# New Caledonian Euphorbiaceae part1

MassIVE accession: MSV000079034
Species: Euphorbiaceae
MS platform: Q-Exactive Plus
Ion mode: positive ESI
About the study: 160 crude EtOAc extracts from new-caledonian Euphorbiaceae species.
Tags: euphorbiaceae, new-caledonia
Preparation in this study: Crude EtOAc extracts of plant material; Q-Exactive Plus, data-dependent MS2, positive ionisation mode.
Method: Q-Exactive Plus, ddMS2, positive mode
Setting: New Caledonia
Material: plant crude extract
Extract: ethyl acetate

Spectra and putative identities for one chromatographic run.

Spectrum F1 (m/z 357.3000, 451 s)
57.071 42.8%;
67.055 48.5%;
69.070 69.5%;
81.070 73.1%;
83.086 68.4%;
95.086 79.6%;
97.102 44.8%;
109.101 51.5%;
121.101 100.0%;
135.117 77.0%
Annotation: [M+H]+ of MG 18:1, C21H40O4; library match, given at the level the spectrum supports. Class: monoacylglycerol.
Fragment ions: 57.071 C4H9+ | 67.055 C5H7+ | 69.070 C5H9+ | 81.070 C6H9+ | 83.086 C6H11+ | 95.086 C7H11+ | 97.102 C7H13+ | 109.101 C8H13+

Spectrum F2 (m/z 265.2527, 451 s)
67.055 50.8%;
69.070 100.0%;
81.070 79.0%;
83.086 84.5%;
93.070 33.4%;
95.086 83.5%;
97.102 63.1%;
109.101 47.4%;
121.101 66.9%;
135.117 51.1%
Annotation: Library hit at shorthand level: FA 18:1 | C18H34O2 | [M+H-H2O]+. Compound class: fatty acid.
Fragment ions: 67.055 C5H7+ loss of C13H26O | 69.070 C5H9+ loss of C13H24O | 81.070 C6H9+ loss of C12H24O | 83.086 C6H11+ loss of C12H22O | 93.070 C7H9+ loss of C11H24O | 95.086 C7H11+ loss of C11H22O | 97.102 C7H13+ loss of C11H20O | 109.101 C8H13+ loss of C10H20O

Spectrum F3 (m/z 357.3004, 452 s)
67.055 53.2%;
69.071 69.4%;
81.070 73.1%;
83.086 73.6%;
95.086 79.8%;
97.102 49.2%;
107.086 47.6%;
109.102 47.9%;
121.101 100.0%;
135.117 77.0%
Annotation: C21H40O4, seen as [M+H]+: MG 18:1. The chain is known only by its carbons and double bonds. Belongs to monoacylglycerol.
Fragment ions: 67.055 C5H7+ | 69.071 C5H9+ | 81.070 C6H9+ | 83.086 C6H11+ | 95.086 C7H11+ | 97.102 C7H13+ | 107.086 C8H11+ | 109.102 C8H13+

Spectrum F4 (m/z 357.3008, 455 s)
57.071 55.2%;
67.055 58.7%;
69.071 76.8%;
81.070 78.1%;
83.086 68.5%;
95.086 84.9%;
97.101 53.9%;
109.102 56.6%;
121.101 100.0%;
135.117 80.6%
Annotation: C21H40O4, seen as [M+H]+: MG 18:1. The chain is known only by its carbons and double bonds. (monoacylglycerol).
Fragment ions: 57.071 C4H9+ | 67.055 C5H7+ | 69.071 C5H9+ | 81.070 C6H9+ | 83.086 C6H11+ | 95.086 C7H11+ | 97.101 C7H13+ | 109.102 C8H13+

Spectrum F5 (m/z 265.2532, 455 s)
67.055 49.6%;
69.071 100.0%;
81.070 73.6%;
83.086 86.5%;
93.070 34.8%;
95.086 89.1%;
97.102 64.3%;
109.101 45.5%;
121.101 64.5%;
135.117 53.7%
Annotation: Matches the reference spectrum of FA 18:1: C18H34O2, ion [M+H-H2O]+. (fatty acid).
Fragment ions: 67.055 C5H7+ loss of C13H26O | 69.071 C5H9+ loss of C13H24O | 81.070 C6H9+ loss of C12H24O | 83.086 C6H11+ loss of C12H22O | 93.070 C7H9+ loss of C11H24O | 95.086 C7H11+ loss of C11H22O | 97.102 C7H13+ loss of C11H20O | 109.101 C8H13+ loss of C10H20O

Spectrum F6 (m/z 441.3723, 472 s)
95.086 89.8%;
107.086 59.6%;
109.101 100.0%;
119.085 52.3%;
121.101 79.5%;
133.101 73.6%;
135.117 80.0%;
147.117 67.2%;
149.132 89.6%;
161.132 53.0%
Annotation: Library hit: 22-Hydoxy-2-hopen-1-one; C30H48O2; [M+H]+; O=C1C=CC(C)(C)C2CCC3(C)C(CCC4C5(C)CCC(C(C)(C)O)C5CCC43C)C12C.
Fragment ions: 95.086 C7H11+ | 107.086 C8H11+ | 109.101 C8H13+ | 119.085 C9H11+ | 133.101 C10H13+ | 147.117 C11H15+ | 149.132 C11H17+ | 161.132 C12H17+

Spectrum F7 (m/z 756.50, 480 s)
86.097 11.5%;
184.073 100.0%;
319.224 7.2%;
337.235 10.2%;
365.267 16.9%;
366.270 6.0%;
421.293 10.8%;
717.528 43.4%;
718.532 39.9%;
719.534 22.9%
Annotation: No annotation.

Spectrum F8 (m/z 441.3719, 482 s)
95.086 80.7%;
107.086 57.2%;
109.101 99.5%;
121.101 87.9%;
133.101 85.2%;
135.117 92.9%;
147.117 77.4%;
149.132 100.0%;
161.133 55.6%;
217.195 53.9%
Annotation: C30H48O2, [M+H]+: 22-Hydoxy-2-hopen-1-one or an isomer (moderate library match). CC(C)(O)C1CCC2(C)C1CCC1(C)C2CCC2C3(C)C(=O)C=CC(C)(C)C3CCC21C.
Fragment ions: 95.086 C7H11+ | 107.086 C8H11+ | 109.101 C8H13+ | 133.101 C10H13+ | 147.117 C11H15+ | 149.132 C11H17+ | 161.133 C12H17+ | 217.195 C16H25+

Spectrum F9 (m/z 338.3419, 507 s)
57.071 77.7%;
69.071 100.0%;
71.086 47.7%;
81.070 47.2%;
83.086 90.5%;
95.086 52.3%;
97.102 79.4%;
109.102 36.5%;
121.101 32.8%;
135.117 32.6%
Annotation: FA 22:1 amide, C22H43NO, [M+H]+ (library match). The chain is known only by its carbons and double bonds. Belongs to fatty acid amide.
Fragment ions: 57.071 C4H9+ | 69.071 C5H9+ | 71.086 C5H11+ | 81.070 C6H9+ | 83.086 C6H11+ | 95.086 C7H11+ | 97.102 C7H13+ | 109.102 C8H13+

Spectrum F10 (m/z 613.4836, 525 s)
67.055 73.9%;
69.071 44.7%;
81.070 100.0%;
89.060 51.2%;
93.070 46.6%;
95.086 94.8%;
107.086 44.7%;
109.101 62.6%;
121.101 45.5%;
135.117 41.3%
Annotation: C39H64O5, seen as [M+H]+: DG 36:6. Sum composition; the individual chains are not resolved. Belongs to diacylglycerol.
Fragment ions: 67.055 C5H7+ | 69.071 C5H9+ | 81.070 C6H9+ | 93.070 C7H9+ | 95.086 C7H11+ | 107.086 C8H11+ | 109.101 C8H13+

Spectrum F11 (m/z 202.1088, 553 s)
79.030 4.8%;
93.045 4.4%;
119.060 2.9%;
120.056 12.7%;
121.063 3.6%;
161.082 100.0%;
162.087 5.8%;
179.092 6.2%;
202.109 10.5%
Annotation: Level 2: Zeatin | C10H13N5O | [M+H-H2O]+ | CC(=CCNc1ncnc2[nH]cnc12)CO Stereochemistry is not determined. (Organoheterocyclic compounds > Imidazopyrimidines).
Fragment ions: 79.030 C4H3N2+ loss of C6H9N3 | 93.045 C5H5N2+ loss of C5H7N3 | 120.056 C6H6N3+ loss of C4H6N2 | 161.082 C8H9N4+ loss of C2H3N | 202.109 C10H12N5+ precursor

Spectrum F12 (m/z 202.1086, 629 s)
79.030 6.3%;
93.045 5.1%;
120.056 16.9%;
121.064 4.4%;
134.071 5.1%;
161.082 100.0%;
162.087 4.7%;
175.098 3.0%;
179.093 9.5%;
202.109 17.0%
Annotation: Level 2: Zeatin | C10H13N5O | [M+H-H2O]+ | CC(=CCNc1ncnc2[nH]cnc12)CO. Compound class: Organoheterocyclic compounds > Imidazopyrimidines.
Fragment ions: 79.030 C4H3N2+ loss of C6H9N3 | 120.056 C6H6N3+ loss of C4H6N2 | 134.071 C7H8N3+ loss of C3H4N2 | 161.082 C8H9N4+ loss of C2H3N | 202.109 C10H12N5+ precursor
